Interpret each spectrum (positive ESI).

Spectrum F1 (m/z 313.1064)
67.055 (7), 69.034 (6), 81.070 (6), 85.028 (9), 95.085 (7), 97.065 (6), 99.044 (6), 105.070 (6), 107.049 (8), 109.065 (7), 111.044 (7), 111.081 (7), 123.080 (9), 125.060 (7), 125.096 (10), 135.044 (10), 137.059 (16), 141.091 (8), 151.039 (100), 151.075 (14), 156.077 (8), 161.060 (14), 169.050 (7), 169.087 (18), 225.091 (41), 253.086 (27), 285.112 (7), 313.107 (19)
Composition C18H17O5+; not identified further. Eluted at 3.7 min.
Annotated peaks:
67.055 C5H7+
69.034 C4H5O+
81.070 C6H9+
85.028 C4H5O2+
95.085 C7H11+
97.065 C6H9O+
99.044 C5H7O2+
105.070 C8H9+
107.049 C7H7O+
109.065 C7H9O+
111.044 C6H7O2+
111.081 C7H11O+
125.060 C7H9O2+ loss of C11H8O3
135.044 C8H7O2+ loss of C10H10O3
137.059 C8H9O2+ loss of C10H8O3
151.039 C8H7O3+ loss of C10H10O2
151.075 C9H11O2+ loss of C9H6O3
161.060 C10H9O2+ loss of C8H8O3
169.050 C8H9O4+ loss of C10H8O
225.091 C15H13O2+ loss of C3H4O3
253.086 C16H13O3+ loss of C2H4O2
285.112 C17H17O4+ loss of CO
313.107 precursor

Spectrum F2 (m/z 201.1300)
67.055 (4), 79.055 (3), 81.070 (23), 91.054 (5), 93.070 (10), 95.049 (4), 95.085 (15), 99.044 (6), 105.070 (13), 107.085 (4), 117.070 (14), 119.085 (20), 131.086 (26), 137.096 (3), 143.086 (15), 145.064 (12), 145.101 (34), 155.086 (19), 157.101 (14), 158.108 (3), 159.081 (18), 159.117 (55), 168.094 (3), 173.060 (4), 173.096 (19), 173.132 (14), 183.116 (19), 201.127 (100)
Composition C14H17O+; not identified further. Eluted at 4.1 min.
Annotated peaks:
67.055 C5H7+ loss of C9H10O
79.055 C6H7+ loss of C8H10O
81.070 C6H9+ loss of C8H8O
91.054 C7H7+ loss of C7H10O
93.070 C7H9+ loss of C7H8O
95.049 C6H7O+ loss of C8H10
95.085 C7H11+ loss of C7H6O
105.070 C8H9+ loss of C6H8O
107.085 C8H11+ loss of C6H6O
117.070 C9H9+ loss of C5H8O
119.085 C9H11+ loss of C5H6O
131.086 C10H11+ loss of C4H6O
137.096 C9H13O+ loss of C5H4
143.086 C11H11+ loss of C3H6O
145.064 C10H9O+ loss of C4H8
145.101 C11H13+ loss of C3H4O
155.086 C12H11+ loss of C2H6O
157.101 C12H13+ loss of C2H4O
159.081 C11H11O+ loss of C3H6
159.117 C12H15+ loss of C2H2O
173.096 C12H13O+ loss of C2H4
173.132 C13H17+ loss of CO
183.116 C14H15+ loss of H2O
201.127 precursor

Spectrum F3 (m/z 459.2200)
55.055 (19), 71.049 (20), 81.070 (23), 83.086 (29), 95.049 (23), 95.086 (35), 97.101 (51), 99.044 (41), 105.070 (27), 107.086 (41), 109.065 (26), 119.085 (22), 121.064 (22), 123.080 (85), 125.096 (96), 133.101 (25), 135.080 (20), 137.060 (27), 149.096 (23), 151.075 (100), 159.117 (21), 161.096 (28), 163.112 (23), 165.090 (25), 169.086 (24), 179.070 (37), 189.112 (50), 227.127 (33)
Composition C22H35O10+; not identified further. Eluted at 4.0 min.
Annotated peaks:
55.055 C4H7+
71.049 C4H7O+
81.070 C6H9+
83.086 C6H11+
95.049 C6H7O+
95.086 C7H11+
97.101 C7H13+
99.044 C5H7O2+
105.070 C8H9+
107.086 C8H11+
109.065 C7H9O+
119.085 C9H11+
121.064 C8H9O+
137.060 C8H9O2+
149.096 C10H13O+
151.075 C9H11O2+
159.117 C12H15+
161.096 C11H13O+
163.112 C11H15O+
165.090 C10H13O2+
169.086 C9H13O3+
179.070 C10H11O3+
189.112 C9H17O4+
227.127 C12H19O4+

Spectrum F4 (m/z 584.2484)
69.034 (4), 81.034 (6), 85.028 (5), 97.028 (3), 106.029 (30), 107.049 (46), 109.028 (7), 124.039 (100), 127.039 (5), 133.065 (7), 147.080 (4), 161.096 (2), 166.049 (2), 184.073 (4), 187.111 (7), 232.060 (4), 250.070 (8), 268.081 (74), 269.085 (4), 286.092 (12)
Composition C31H38NO10+; not identified further. Eluted at 3.6 min.
Annotated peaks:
69.034 C4H5O+
81.034 C5H5O+
85.028 C4H5O2+
106.029 C6H4NO+
107.049 C7H7O+
109.028 C6H5O2+
124.039 C6H6NO2+
127.039 C6H7O3+
133.065 C9H9O+
187.111 C13H15O+
232.060 C12H10NO4+
250.070 C12H12NO5+
268.081 C12H14NO6+
286.092 C12H16NO7+

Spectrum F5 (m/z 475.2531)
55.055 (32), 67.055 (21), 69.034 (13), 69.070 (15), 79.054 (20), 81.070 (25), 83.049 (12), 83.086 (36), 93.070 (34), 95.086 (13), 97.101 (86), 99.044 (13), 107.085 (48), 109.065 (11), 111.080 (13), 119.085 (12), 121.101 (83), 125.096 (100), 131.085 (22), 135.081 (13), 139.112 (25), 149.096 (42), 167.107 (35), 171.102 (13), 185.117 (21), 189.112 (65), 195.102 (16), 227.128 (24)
Precursor ion composition C23H39O10+; no structure assigned. Eluted at 4.1 min.
Annotated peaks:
55.055 C4H7+
67.055 C5H7+
69.034 C4H5O+
69.070 C5H9+
79.054 C6H7+
81.070 C6H9+
83.049 C5H7O+
83.086 C6H11+
93.070 C7H9+
95.086 C7H11+
97.101 C7H13+
99.044 C5H7O2+
107.085 C8H11+
109.065 C7H9O+
111.080 C7H11O+
119.085 C9H11+
131.085 C10H11+
139.112 C9H15O+
149.096 C10H13O+
167.107 C10H15O2+
171.102 C9H15O3+
185.117 C10H17O3+
189.112 C9H17O4+
195.102 C11H15O3+
227.128 C12H19O4+

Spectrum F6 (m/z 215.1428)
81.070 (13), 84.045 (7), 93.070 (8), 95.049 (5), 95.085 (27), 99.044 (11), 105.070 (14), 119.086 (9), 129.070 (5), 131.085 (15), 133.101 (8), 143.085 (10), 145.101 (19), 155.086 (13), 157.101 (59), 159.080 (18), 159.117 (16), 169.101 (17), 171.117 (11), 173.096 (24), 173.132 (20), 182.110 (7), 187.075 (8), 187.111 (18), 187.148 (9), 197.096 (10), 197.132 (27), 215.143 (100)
Composition C15H19O+; not identified further. Class: Prenol lipids. Eluted at 3.8 min.
Annotated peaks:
81.070 C6H9+ loss of C9H10O
93.070 C7H9+ loss of C8H10O
95.049 C6H7O+ loss of C9H12
95.085 C7H11+ loss of C8H8O
105.070 C8H9+ loss of C7H10O
119.086 C9H11+ loss of C6H8O
129.070 C10H9+ loss of C5H10O
131.085 C10H11+ loss of C5H8O
143.085 C11H11+ loss of C4H8O
145.101 C11H13+ loss of C4H6O
155.086 C12H11+ loss of C3H8O
157.101 C12H13+ loss of C3H6O
159.080 C11H11O+ loss of C4H8
159.117 C12H15+ loss of C3H4O
169.101 C13H13+ loss of C2H6O
171.117 C13H15+ loss of C2H4O
173.096 C12H13O+ loss of C3H6
173.132 C13H17+ loss of C2H2O
187.111 C13H15O+ loss of C2H4
187.148 C14H19+ loss of CO
197.132 C15H17+ loss of H2O
215.143 precursor

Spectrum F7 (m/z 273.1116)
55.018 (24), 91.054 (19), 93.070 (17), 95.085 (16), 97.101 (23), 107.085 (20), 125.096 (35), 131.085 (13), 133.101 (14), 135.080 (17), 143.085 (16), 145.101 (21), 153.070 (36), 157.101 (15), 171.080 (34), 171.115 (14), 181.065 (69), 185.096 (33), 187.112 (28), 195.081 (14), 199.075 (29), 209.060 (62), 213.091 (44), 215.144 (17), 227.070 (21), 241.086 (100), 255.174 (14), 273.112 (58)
Composition C16H17O4+; not identified further. Eluted at 4.3 min.
Annotated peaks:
55.018 C3H3O+
91.054 C7H7+ loss of C9H10O4
93.070 C7H9+ loss of C9H8O4
95.085 C7H11+ loss of C9H6O4
107.085 C8H11+ loss of C8H6O4
131.085 C10H11+ loss of C6H6O4
143.085 C11H11+ loss of C5H6O4
145.101 C11H13+ loss of C5H4O4
153.070 C12H9+ loss of C4H8O4
157.101 C12H13+ loss of C4H4O4
171.080 C12H11O+ loss of C4H6O3
181.065 C13H9O+ loss of C3H8O3
185.096 C13H13O+ loss of C3H4O3
187.112 C13H15O+ loss of C3H2O3
195.081 C14H11O+ loss of C2H6O3
199.075 C13H11O2+ loss of C3H6O2
209.060 C14H9O2+ loss of C2H8O2
213.091 C14H13O2+ loss of C2H4O2
227.070 C14H11O3+ loss of C2H6O
241.086 C15H13O3+ loss of CH4O
273.112 precursor

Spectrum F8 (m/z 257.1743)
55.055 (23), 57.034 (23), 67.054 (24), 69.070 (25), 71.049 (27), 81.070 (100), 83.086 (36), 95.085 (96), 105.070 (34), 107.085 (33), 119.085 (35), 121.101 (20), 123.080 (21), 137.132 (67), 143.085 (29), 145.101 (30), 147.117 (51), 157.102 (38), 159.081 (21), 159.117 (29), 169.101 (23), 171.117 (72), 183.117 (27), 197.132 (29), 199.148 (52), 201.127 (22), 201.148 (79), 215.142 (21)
Composition C14H25O4+; not identified further. Eluted at 3.9 min.
Annotated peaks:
55.055 C4H7+
57.034 C3H5O+
67.054 C5H7+ loss of C9H18O4
69.070 C5H9+ loss of C9H16O4
71.049 C4H7O+ loss of C10H18O3
81.070 C6H9+ loss of C8H16O4
83.086 C6H11+ loss of C8H14O4
95.085 C7H11+ loss of C7H14O4
105.070 C8H9+ loss of C6H16O4
107.085 C8H11+ loss of C6H14O4
119.085 C9H11+ loss of C5H14O4
137.132 C10H17+ loss of C4H8O4
143.085 C11H11+ loss of C3H14O4
145.101 C11H13+ loss of C3H12O4
147.117 C11H15+ loss of C3H10O4
157.102 C12H13+ loss of C2H12O4
159.081 C11H11O+ loss of C3H14O3
159.117 C12H15+ loss of C2H10O4
169.101 C13H13+ loss of CH12O4
171.117 C13H15+ loss of CH10O4
201.148 C11H21O3+ loss of C3H4O

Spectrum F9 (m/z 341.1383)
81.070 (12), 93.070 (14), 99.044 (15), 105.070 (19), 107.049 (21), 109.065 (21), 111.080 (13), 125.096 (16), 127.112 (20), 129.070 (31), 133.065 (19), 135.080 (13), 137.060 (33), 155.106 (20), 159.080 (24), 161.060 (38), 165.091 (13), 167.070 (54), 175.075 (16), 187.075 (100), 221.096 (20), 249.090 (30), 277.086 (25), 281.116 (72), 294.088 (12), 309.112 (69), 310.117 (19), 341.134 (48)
Composition C20H21O5+; not identified further. Eluted at 3.5 min.
Annotated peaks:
81.070 C6H9+
93.070 C7H9+
99.044 C5H7O2+
105.070 C8H9+
107.049 C7H7O+
109.065 C7H9O+
111.080 C7H11O+
127.112 C8H15O+
129.070 C10H9+
133.065 C9H9O+
137.060 C8H9O2+
155.106 C9H15O2+ loss of C11H6O3
159.080 C11H11O+ loss of C9H10O4
161.060 C10H9O2+ loss of C10H12O3
165.091 C10H13O2+ loss of C10H8O3
167.070 C9H11O3+ loss of C11H10O2
175.075 C11H11O2+ loss of C9H10O3
187.075 C12H11O2+ loss of C8H10O3
221.096 C16H13O+ loss of C4H8O4
277.086 C18H13O3+ loss of C2H8O2
281.116 C18H17O3+ loss of C2H4O2
294.088 C18H14O4+•
309.112 C19H17O4+ loss of CH4O
Possible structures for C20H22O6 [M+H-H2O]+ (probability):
COc1cc(C2COc3c(OC)cc(C=CCO)cc32)cc(OC)c1O 0.17
none of these 0.83

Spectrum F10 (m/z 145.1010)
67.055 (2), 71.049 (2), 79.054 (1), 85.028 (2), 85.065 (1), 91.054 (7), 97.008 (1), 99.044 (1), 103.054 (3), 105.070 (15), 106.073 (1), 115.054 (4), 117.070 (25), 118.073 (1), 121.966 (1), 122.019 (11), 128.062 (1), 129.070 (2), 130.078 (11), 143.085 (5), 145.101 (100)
Composition C11H13+; not identified further. Eluted at 3.5 min.
Annotated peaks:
67.055 C5H7+ loss of C6H6
79.054 C6H7+ loss of C5H6
91.054 C7H7+ loss of C4H6
103.054 C8H7+ loss of C3H6
105.070 C8H9+ loss of C3H4
115.054 C9H7+ loss of C2H6
117.070 C9H9+ loss of C2H4
129.070 C10H9+ loss of CH4
130.078 C10H10+•
145.101 precursor

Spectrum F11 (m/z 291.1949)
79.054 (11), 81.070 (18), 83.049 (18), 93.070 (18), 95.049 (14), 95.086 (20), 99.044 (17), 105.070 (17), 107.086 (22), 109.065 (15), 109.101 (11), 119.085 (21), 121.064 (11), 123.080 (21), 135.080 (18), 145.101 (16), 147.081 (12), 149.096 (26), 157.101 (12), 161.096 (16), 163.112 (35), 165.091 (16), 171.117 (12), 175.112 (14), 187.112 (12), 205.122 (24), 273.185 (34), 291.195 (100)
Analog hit: Isopetasol | CC(C)=C1CC2(C)C(=CC1=O)CCC(O)C2C | [M+H]+ | delta +56.0262 | +C3H4O. That gives C18H26O3 ([M+H]+). The scaffold is a hypothesis. Eluted at 4.1 min.
Annotated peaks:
79.054 C6H7+
81.070 C6H9+
93.070 C7H9+ loss of C11H18O3
95.049 C6H7O+ loss of C12H20O2
95.086 C7H11+ loss of C11H16O3
99.044 C5H7O2+ loss of C13H20O
105.070 C8H9+ loss of C10H18O3
107.086 C8H11+ loss of C10H16O3
109.065 C7H9O+ loss of C11H18O2
109.101 C8H13+ loss of C10H14O3
119.085 C9H11+ loss of C9H16O3
121.064 C8H9O+ loss of C10H18O2
145.101 C11H13+ loss of C7H14O3
147.081 C10H11O+ loss of C8H16O2
149.096 C10H13O+ loss of C8H14O2
157.101 C12H13+ loss of C6H14O3
161.096 C11H13O+ loss of C7H14O2
163.112 C11H15O+ loss of C7H12O2
165.091 C10H13O2+ loss of C8H14O
171.117 C13H15+ loss of C5H12O3
175.112 C12H15O+ loss of C6H12O2
187.112 C13H15O+ loss of C5H12O2
205.122 C13H17O2+ loss of C5H10O
273.185 C18H25O2+ loss of H2O
291.195 precursor

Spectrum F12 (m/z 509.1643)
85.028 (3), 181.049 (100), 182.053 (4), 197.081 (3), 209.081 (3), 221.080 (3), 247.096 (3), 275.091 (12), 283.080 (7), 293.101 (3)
Composition C24H29O12+; not identified further. Eluted at 3.4 min.
Annotated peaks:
181.049 C9H9O4+
275.091 C15H15O5+
283.080 C13H15O7+

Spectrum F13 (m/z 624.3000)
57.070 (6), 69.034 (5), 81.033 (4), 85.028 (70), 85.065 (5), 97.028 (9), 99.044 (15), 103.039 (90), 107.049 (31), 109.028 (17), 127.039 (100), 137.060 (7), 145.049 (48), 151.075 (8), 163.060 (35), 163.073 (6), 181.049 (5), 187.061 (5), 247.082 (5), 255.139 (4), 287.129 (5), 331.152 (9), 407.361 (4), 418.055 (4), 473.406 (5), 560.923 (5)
Likely formula C31H42O12 ([M+NH4]+, ion C31H46NO12+). Class: Saccharolipids. Eluted at 4.1 min.
Annotated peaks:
57.070 C4H9+
69.034 C4H5O+
81.033 C5H5O+
85.028 C4H5O2+
85.065 C5H9O+
97.028 C5H5O2+
99.044 C5H7O2+
103.039 C4H7O3+
107.049 C7H7O+
109.028 C6H5O2+
127.039 C6H7O3+
137.060 C8H9O2+
145.049 C6H9O4+
151.075 C9H11O2+
163.060 C6H11O5+
181.049 C9H9O4+
187.061 C8H11O5+
287.129 C17H19O4+
Possible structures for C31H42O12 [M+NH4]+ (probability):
CC(O)(CC(=O)O)CC(=O)OCC1OC(OC(CCCCc2ccc(O)cc2)CCc2ccc(O)cc2)C(O)C(O)C1O (in silico) 0.15
none of these 0.85

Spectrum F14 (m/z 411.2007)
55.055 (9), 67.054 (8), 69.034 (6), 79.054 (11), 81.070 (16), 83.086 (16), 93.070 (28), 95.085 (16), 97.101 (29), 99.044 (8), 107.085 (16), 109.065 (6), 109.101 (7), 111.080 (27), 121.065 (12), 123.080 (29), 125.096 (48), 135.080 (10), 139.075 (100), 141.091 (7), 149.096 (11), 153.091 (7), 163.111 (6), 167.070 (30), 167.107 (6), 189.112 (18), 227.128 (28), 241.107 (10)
Ion formula probably C21H31O8+. Eluted at 4.0 min.
Annotated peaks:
55.055 C4H7+
67.054 C5H7+
69.034 C4H5O+
79.054 C6H7+
81.070 C6H9+
83.086 C6H11+
93.070 C7H9+
95.085 C7H11+
97.101 C7H13+
99.044 C5H7O2+
107.085 C8H11+
109.065 C7H9O+
109.101 C8H13+
111.080 C7H11O+
121.065 C8H9O+
139.075 C8H11O2+
141.091 C8H13O2+
149.096 C10H13O+
153.091 C9H13O2+
163.111 C11H15O+
167.070 C9H11O3+
167.107 C10H15O2+
189.112 C9H17O4+
227.128 C12H19O4+ loss of C9H12O4
241.107 C12H17O5+ loss of C9H14O3

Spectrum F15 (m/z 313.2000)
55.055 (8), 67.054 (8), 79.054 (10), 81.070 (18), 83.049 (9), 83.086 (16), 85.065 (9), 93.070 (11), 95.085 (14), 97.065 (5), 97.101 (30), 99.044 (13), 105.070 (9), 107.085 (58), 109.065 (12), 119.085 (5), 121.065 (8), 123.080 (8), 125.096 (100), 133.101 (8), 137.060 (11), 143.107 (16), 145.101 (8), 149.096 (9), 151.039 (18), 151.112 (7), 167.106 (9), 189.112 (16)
Composition C17H29O5+; not identified further. Eluted at 4.1 min.
Annotated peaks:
55.055 C4H7+
67.054 C5H7+
79.054 C6H7+
81.070 C6H9+
83.049 C5H7O+
83.086 C6H11+
85.065 C5H9O+
93.070 C7H9+
95.085 C7H11+
97.065 C6H9O+
97.101 C7H13+
99.044 C5H7O2+
105.070 C8H9+
107.085 C8H11+
109.065 C7H9O+
119.085 C9H11+ loss of C8H18O5
121.065 C8H9O+ loss of C9H20O4
137.060 C8H9O2+ loss of C9H20O3
143.107 C8H15O2+ loss of C9H14O3
145.101 C11H13+ loss of C6H16O5
149.096 C10H13O+ loss of C7H16O4
151.039 C8H7O3+ loss of C9H22O2
151.112 C10H15O+ loss of C7H14O4
167.106 C10H15O2+ loss of C7H14O3
189.112 C9H17O4+ loss of C8H12O

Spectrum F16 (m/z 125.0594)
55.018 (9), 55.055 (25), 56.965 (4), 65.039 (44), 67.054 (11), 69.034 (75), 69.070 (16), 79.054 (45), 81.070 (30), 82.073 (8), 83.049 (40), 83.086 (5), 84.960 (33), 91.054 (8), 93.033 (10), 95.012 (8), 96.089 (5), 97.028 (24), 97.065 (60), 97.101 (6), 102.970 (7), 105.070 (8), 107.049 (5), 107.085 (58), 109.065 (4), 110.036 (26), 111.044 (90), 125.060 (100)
Composition C7H9O2+; not identified further. Eluted at 3.5 min.
Annotated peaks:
55.018 C3H3O+ loss of C4H6O
55.055 C4H7+ loss of C3H2O2
65.039 C5H5+ loss of C2H4O2
67.054 C5H7+ loss of C2H2O2
69.034 C4H5O+ loss of C3H4O
69.070 C5H9+ loss of C2O2
79.054 C6H7+ loss of CH2O2
81.070 C6H9+ loss of CO2
83.049 C5H7O+ loss of C2H2O
93.033 C6H5O+ loss of CH4O
95.012 C5H3O2+ loss of C2H6
97.028 C5H5O2+ loss of C2H4
97.065 C6H9O+ loss of CO
107.049 C7H7O+ loss of H2O
110.036 C6H6O2+•
111.044 C6H7O2+ loss of CH2
125.060 precursor

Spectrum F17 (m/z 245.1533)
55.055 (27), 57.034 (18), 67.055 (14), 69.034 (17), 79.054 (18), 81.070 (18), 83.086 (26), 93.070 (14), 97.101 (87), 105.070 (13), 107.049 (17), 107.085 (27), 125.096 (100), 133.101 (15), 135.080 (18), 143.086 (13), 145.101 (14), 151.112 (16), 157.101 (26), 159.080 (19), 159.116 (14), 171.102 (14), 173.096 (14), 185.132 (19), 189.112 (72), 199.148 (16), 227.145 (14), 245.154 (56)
Composition C16H21O2+; not identified further. Eluted at 4.0 min.
Annotated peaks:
55.055 C4H7+ loss of C12H14O2
57.034 C3H5O+ loss of C13H16O
67.055 C5H7+ loss of C11H14O2
69.034 C4H5O+ loss of C12H16O
79.054 C6H7+ loss of C10H14O2
81.070 C6H9+ loss of C10H12O2
83.086 C6H11+ loss of C10H10O2
93.070 C7H9+ loss of C9H12O2
97.101 C7H13+ loss of C9H8O2
105.070 C8H9+ loss of C8H12O2
107.049 C7H7O+ loss of C9H14O
107.085 C8H11+ loss of C8H10O2
143.086 C11H11+ loss of C5H10O2
145.101 C11H13+ loss of C5H8O2
151.112 C10H15O+ loss of C6H6O
157.101 C12H13+ loss of C4H8O2
159.080 C11H11O+ loss of C5H10O
159.116 C12H15+ loss of C4H6O2
173.096 C12H13O+ loss of C4H8O
185.132 C14H17+ loss of C2H4O2
199.148 C15H19+ loss of CH2O2
245.154 precursor

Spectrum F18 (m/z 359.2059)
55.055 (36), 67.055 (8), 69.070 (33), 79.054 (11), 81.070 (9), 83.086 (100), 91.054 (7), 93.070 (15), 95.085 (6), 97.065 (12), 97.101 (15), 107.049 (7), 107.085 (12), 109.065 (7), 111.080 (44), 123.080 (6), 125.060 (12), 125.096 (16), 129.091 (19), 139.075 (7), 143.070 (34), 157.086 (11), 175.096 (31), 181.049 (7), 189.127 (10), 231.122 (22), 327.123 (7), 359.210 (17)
Ion formula probably C18H31O7+. Eluted at 3.9 min.
Annotated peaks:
55.055 C4H7+
67.055 C5H7+
69.070 C5H9+
79.054 C6H7+
81.070 C6H9+
83.086 C6H11+
91.054 C7H7+
93.070 C7H9+
95.085 C7H11+
97.065 C6H9O+
97.101 C7H13+
107.049 C7H7O+
107.085 C8H11+
109.065 C7H9O+
111.080 C7H11O+
125.060 C7H9O2+
129.091 C7H13O2+
139.075 C8H11O2+
143.070 C7H11O3+
157.086 C8H13O3+
175.096 C8H15O4+ loss of C10H16O3
181.049 C9H9O4+ loss of C9H22O3
189.127 C13H17O+ loss of C5H14O6
231.122 C11H19O5+ loss of C7H12O2
359.210 precursor

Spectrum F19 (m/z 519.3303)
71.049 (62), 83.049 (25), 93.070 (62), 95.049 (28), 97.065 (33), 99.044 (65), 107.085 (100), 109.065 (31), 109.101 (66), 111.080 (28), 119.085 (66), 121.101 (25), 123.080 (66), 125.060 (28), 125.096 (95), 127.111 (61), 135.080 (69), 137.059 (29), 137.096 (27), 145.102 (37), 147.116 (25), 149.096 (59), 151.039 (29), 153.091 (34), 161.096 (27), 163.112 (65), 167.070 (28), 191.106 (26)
Composition C30H47O7+; not identified further. Eluted at 4.3 min.
Annotated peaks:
71.049 C4H7O+
83.049 C5H7O+
93.070 C7H9+
95.049 C6H7O+
97.065 C6H9O+
99.044 C5H7O2+
107.085 C8H11+
109.065 C7H9O+
109.101 C8H13+
111.080 C7H11O+
119.085 C9H11+
125.060 C7H9O2+
127.111 C8H15O+
137.059 C8H9O2+
137.096 C9H13O+
145.102 C11H13+
147.116 C11H15+
149.096 C10H13O+
151.039 C8H7O3+
153.091 C9H13O2+
161.096 C11H13O+
163.112 C11H15O+
167.070 C9H11O3+
191.106 C12H15O2+

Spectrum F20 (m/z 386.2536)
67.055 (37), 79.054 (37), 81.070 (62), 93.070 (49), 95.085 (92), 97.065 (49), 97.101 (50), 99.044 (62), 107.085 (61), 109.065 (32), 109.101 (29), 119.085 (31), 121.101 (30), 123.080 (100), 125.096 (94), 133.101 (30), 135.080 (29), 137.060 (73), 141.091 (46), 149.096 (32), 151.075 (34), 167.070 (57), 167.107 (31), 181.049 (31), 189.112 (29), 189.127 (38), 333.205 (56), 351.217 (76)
Likely formula C20H32O6 ([M+NH4]+, ion C20H36NO6+). Eluted at 4.3 min.
Annotated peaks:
67.055 C5H7+
79.054 C6H7+
81.070 C6H9+
93.070 C7H9+
95.085 C7H11+
97.065 C6H9O+
97.101 C7H13+
99.044 C5H7O2+
107.085 C8H11+
109.065 C7H9O+
109.101 C8H13+
119.085 C9H11+
137.060 C8H9O2+
141.091 C8H13O2+
149.096 C10H13O+
151.075 C9H11O2+
167.070 C9H11O3+
167.107 C10H15O2+
181.049 C9H9O4+
189.112 C9H17O4+ loss of C11H19NO2
189.127 C13H17O+ loss of C7H19NO5
333.205 C20H29O4+ loss of 2 H2O + NH3
351.217 C20H31O5+ loss of H2O + NH3

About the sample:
Source: Homo sapiens
Instrument: Q Exactive
Preparation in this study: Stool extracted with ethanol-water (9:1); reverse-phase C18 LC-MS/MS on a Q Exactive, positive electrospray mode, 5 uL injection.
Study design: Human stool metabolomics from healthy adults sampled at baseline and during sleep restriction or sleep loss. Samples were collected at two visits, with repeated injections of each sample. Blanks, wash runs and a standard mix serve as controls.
Run details: time: visit 1; extract: ethanol-water (9:1); method: C18 reverse phase, positive mode, Q Exactive; treatment: sleep restriction/sleep loss; material: stool
Title: ONR Primary - Stool
MassIVE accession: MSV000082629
